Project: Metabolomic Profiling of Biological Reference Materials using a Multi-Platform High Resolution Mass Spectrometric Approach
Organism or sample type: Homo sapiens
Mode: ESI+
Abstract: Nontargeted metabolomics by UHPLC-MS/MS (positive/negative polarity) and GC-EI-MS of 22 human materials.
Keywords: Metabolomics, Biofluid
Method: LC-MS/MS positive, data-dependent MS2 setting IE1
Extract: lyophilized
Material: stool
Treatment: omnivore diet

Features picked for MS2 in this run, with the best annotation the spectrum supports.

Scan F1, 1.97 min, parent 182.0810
182.0809 (1.00) <precursor>
164.1061 (0.02)
164.0702 (0.04) <C9H10NO2+ (loss of H2O)>
153.0549 (0.02) <C8H9O3+ (loss of CH3N)>
152.0705 (0.16) <C8H10NO2+ (loss of CH2O)>
138.0547 (0.02) <C7H8NO2+ (loss of C2H4O)>
136.0758 (0.03) <C8H10NO+ (loss of CH2O2)>
134.0598 (0.02) <C8H8NO+ (loss of CH4O2)>
125.0596 (0.02) <C7H9O2+ (loss of C2H3NO)>
124.0754 (0.02) <C7H10NO+ (loss of C2H2O2)>
122.0598 (0.04) <C7H8NO+ (loss of C2H4O2)>
110.0602 (0.04) <C6H8NO+ (loss of C3H4O2)>
109.0529 (0.01)
108.0442 (0.02) <C6H6NO+ (loss of C3H6O2)>
76.9099 (0.01)
71.9880 (0.01)
63.9358 (0.01)
Annotation?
Ion C9H12NO3+, likely [M+H]+ of C9H11NO3; structure open. Estimated probability 0.78.

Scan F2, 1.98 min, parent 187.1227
187.1235 (0.67) <precursor>
170.0812 (0.09)
169.0968 (0.06)
169.0604 (0.03)
144.9976 (0.02)
144.9599 (0.03)
141.1021 (0.19)
139.0582 (0.03)
128.0705 (0.22)
100.0757 (0.03)
98.0600 (0.04)
94.0651 (1.00) <C6H8N+ (loss of C6H7N)>
88.0214 (0.17)
83.0854 (0.02)
82.0652 (0.03)
59.0607 (0.04) <C2H7N2+>
Annotation?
Composition C12H15N2+; not identified further. Estimated probability 0.94.

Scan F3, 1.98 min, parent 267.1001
267.1008 (0.96) <precursor>
249.1142 (0.03)
249.0902 (0.41) <C9H17N2O4S+ (loss of H2O)>
214.0528 (0.05) <C9H12NO3S+ (loss of 2 H2O + NH3)>
206.0484 (0.07) <C7H12NO4S+ (loss of C2H7NO)>
203.1025 (0.88) <C8H15N2O4+ (loss of CH4OS)>
185.0921 (0.38) <C8H13N2O3+ (loss of CH6O2S)>
175.0709 (0.07) <C6H11N2O4+ (loss of C3H8OS)>
166.0532 (1.00) <C5H12NO3S+>
159.0764 (0.27) <C6H11N2O3+>
157.0973 (0.06) <C7H13N2O2+>
157.0608 (0.11) <C6H9N2O3+>
151.0976 (0.05)
151.0622 (0.05)
150.0547 (0.05) <C8H8NO2+>
149.0268 (0.04)
146.0435 (0.04)
138.0553 (0.03)
130.0497 (0.14) <C5H8NO3+>
124.0869 (0.11)
123.0789 (0.05)
122.0712 (0.21)
102.0549 (0.39) <C4H8NO2+>
84.0444 (0.12) <C4H6NO+>
75.0263 (0.05) <C3H7S+>
74.0600 (0.33) <C3H8NO+>
74.0237 (0.05) <C2H4NO2+>
56.0497 (0.23) <C3H6N+>
Which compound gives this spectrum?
Ion C9H19N2O5S+, likely [M+H]+ of C9H18N2O5S; structure open. Likely class: Carboxylic acids and derivatives. Estimated probability 0.97.
Candidates for C9H18N2O5S [M+H]+, with the chance of each: CC(O)C(N)C(=O)NC(CCS(C)=O)C(=O)O, p=20%; CC(O)C(NC(=O)C(N)CCS(C)=O)C(=O)O (in silico), p=7%; none of these, p=73%

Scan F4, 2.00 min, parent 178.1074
178.1075 (1.00) <precursor>
160.0964 (0.18) <C7H14NO3+ (loss of H2O)>
160.0376 (0.02)
146.0811 (0.18) <C6H12NO3+ (loss of CH4O)>
142.0859 (0.02)
134.0191 (0.03)
132.1018 (0.76) <C6H14NO2+ (loss of CH2O2)>
128.0705 (0.30) <C6H10NO2+ (loss of CH6O2)>
118.0864 (0.06) <C5H12NO2+ (loss of C2H4O2)>
116.0707 (0.03)
114.0912 (0.21) <C6H12NO+ (loss of CH2O2 + H2O)>
102.0551 (0.05) <C4H8NO2+ (loss of C3H8O2)>
101.0598 (0.06) <C5H9O2+ (loss of C2H7NO2)>
100.0755 (0.13) <C5H10NO+ (loss of C2H6O3)>
97.0890 (0.02)
92.0802 (0.03)
90.9473 (0.03)
89.0226 (0.02)
88.0392 (0.27) <C3H6NO2+ (loss of C4H10O2)>
88.0214 (0.21)
87.0438 (0.02)
85.9955 (0.02)
82.0649 (0.11) <C5H8N+ (loss of C2H8O4)>
75.0440 (0.04) <C3H7O2+>
74.0603 (0.02)
69.0336 (0.05) <C4H5O+>
58.0654 (0.06) <C3H8N+>
What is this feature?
Ion C7H16NO4+, likely [M+H]+ of C7H15NO4; structure open. Likely class: Carboxylic acids and derivatives. Estimated probability 0.98.

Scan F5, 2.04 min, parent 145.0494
145.0505 (0.43) <precursor>
134.9742 (0.04)
130.9818 (0.34)
127.0390 (0.28) <C6H7O3+ (loss of H2O)>
121.9665 (0.07)
117.0397 (0.03)
116.9661 (0.24)
102.9705 (0.03)
101.0236 (0.03)
100.0757 (0.21)
99.0440 (1.00) <C5H7O2+ (loss of CH2O2)>
97.0288 (0.03)
91.0576 (0.07)
90.9480 (0.03)
86.0965 (0.03)
86.0600 (0.12)
85.0284 (0.13) <C4H5O2+ (loss of C2H4O2)>
84.9596 (0.15)
83.0130 (0.05) <C4H3O2+ (loss of C2H6O2)>
81.0336 (0.11) <C5H5O+ (loss of CH2O2 + H2O)>
73.0469 (0.03)
72.9373 (0.05)
71.0492 (0.32) <C4H7O+ (loss of C2H2O3)>
69.0337 (0.05) <C4H5O+ (loss of C2H4O3)>
57.0339 (0.06) <C3H5O+ (loss of C3H4O3)>
56.0498 (0.05)
55.0183 (0.03)
53.0390 (0.05) <C4H5+ (loss of C2H4O4)>
Best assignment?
Composition C6H9O4+; not identified further. Possibly formed in the source. Estimated probability 1.00.

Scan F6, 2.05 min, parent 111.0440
111.0440 (1.00) <precursor>
106.0043 (0.02)
102.9992 (0.02)
97.0075 (0.35)
93.0332 (0.03) <C6H5O+ (loss of H2O)>
85.0284 (0.12) <C4H5O2+ (loss of C2H2)>
83.0603 (0.08)
83.0491 (0.41) <C5H7O+ (loss of CO)>
78.9969 (0.04)
69.0700 (0.06)
69.0337 (0.05) <C4H5O+ (loss of C2H2O)>
67.0543 (0.06) <C5H7+ (loss of CO2)>
65.0387 (0.10) <C5H5+ (loss of CH2O2)>
57.0709 (0.02)
56.9651 (0.13)
55.0545 (0.35) <C4H7+ (loss of C2O2)>
55.0182 (0.05) <C3H3O+ (loss of C3H4O)>
53.0388 (0.02) <C4H5+ (loss of C2H2O2)>
Best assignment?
Composition C6H7O2+; not identified further. Estimated probability 1.00.

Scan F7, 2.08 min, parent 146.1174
146.1175 (1.00) <precursor>
128.0705 (0.03)
110.0600 (0.01)
100.0757 (0.05) <C5H10NO+ (loss of C2H6O)>
87.0440 (0.48) <C4H7O2+ (loss of C3H9N)>
86.0600 (0.01)
82.0651 (0.01)
60.0810 (0.33) <C3H10N+ (loss of C4H6O2)>
What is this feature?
Composition C7H16NO2+; not identified further. Estimated probability 1.00.
Candidates for C7H16NO2 [M]+, with the chance of each: Acetylcholine, CC(=O)OCC[N+](C)(C)C, p=41%; Deoxycarnitine, C[N+](C)(C)CCCC(=O)O, p=13%; none of these, p=46%

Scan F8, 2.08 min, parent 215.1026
215.1025 (1.00) <precursor>
197.0924 (0.12) <C9H13N2O3+ (loss of H2O)>
187.1079 (0.39) <C8H15N2O3+ (loss of CO)>
179.0814 (0.16) <C9H11N2O2+ (loss of 2 H2O)>
172.0842 (0.08)
169.0964 (0.07) <C8H13N2O2+ (loss of CH2O2)>
167.0816 (0.05) <C8H11N2O2+ (loss of CH4O2)>
151.0861 (0.03) <C8H11N2O+ (loss of CH2O2 + H2O)>
142.0030 (0.03)
134.8752 (0.03)
130.9820 (0.13)
116.0527 (0.04)
112.0756 (0.09) <C6H10NO+>
102.0549 (0.08) <C4H8NO2+>
86.0600 (0.48) <C4H8NO+>
83.0852 (0.03) <C6H11+>
77.0236 (0.02) <C2H5O3+>
74.0963 (0.14) <C4H12N+>
72.0808 (0.11) <C4H10N+>
58.0651 (0.02) <C3H8N+>
Best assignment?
Ion C9H15N2O4+, likely [M+H]+ of C9H14N2O4; structure open. Likely class: Carboxylic acids and derivatives. Estimated probability 0.97.

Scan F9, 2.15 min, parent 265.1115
265.1109 (0.12) <precursor>
218.9956 (0.02)
200.9846 (0.03)
174.9688 (0.03)
160.9529 (0.03)
144.0478 (0.31) <C6H10NOS+>
122.0712 (1.00) <C6H8N3+>
81.0448 (0.03)
Which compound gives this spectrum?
Composition C12H17N4OS+; not identified further. Likely class: Diazines. Estimated probability 1.00.

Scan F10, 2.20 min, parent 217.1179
217.1182 (1.00) <precursor>
202.0959 (0.01)
199.1071 (0.06) <C9H15N2O3+ (loss of H2O)>
187.1076 (0.44) <C8H15N2O3+ (loss of CH2O)>
172.0842 (0.07)
169.0972 (0.03) <C8H13N2O2+ (loss of CH4O2)>
151.0863 (0.02) <C8H11N2O+ (loss of CH6O3)>
144.9587 (0.01)
114.0913 (0.02) <C6H12NO+>
70.0652 (0.02) <C4H8N+>
Identity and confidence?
Ion C9H17N2O4+, likely [M+H]+ of C9H16N2O4; structure open. Estimated probability 0.93.
Candidates for C9H16N2O4 [M+H]+, with the chance of each: COC1=C(NCO)CC(O)(CO)CC1=N (in silico), p=11%; none of these, p=89%

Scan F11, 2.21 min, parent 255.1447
255.1454 (0.51) <precursor>
237.1346 (0.14) <C11H17N4O2+ (loss of H2O)>
213.0606 (0.02)
209.1395 (0.23) <C10H17N4O+ (loss of CH2O2)>
171.0138 (0.03)
164.1178 (0.02) <C9H14N3+ (loss of C2H5NO3)>
156.0765 (0.11) <C6H10N3O2+ (loss of C5H9NO)>
138.0661 (0.10) <C6H8N3O+>
123.0552 (0.34)
110.0712 (1.00) <C5H8N3+>
Identity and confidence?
[M+H]+ of C11H18N4O3. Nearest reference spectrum histidyl-dl-valine, CC(C)C(NC(=O)C(N)Cc1c[nH]cn1)C(=O)O; the fit is partial, so an isomer is as likely.

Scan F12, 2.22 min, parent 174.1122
174.1127 (1.00) <precursor>
156.1021 (0.03) <C8H14NO2+ (loss of H2O)>
156.0775 (0.02)
156.0655 (0.02)
148.9896 (0.02)
132.0806 (0.03)
128.1071 (0.04) <C7H14NO+ (loss of CH2O2)>
128.0707 (0.02) <C6H10NO2+ (loss of C2H6O)>
114.0919 (0.03) <C6H12NO+ (loss of C2H4O2)>
102.0551 (0.03) <C4H8NO2+ (loss of C4H8O)>
95.9272 (0.01)
90.9477 (0.02)
87.0444 (0.01) <C4H7O2+ (loss of C4H9NO)>
84.0806 (0.02) <C5H10N+ (loss of C3H6O3)>
70.0652 (0.04) <C4H8N+>
60.0559 (0.01)
Best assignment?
Ion C8H16NO3+, likely [M+H]+ of C8H15NO3; structure open. Estimated probability 0.89.
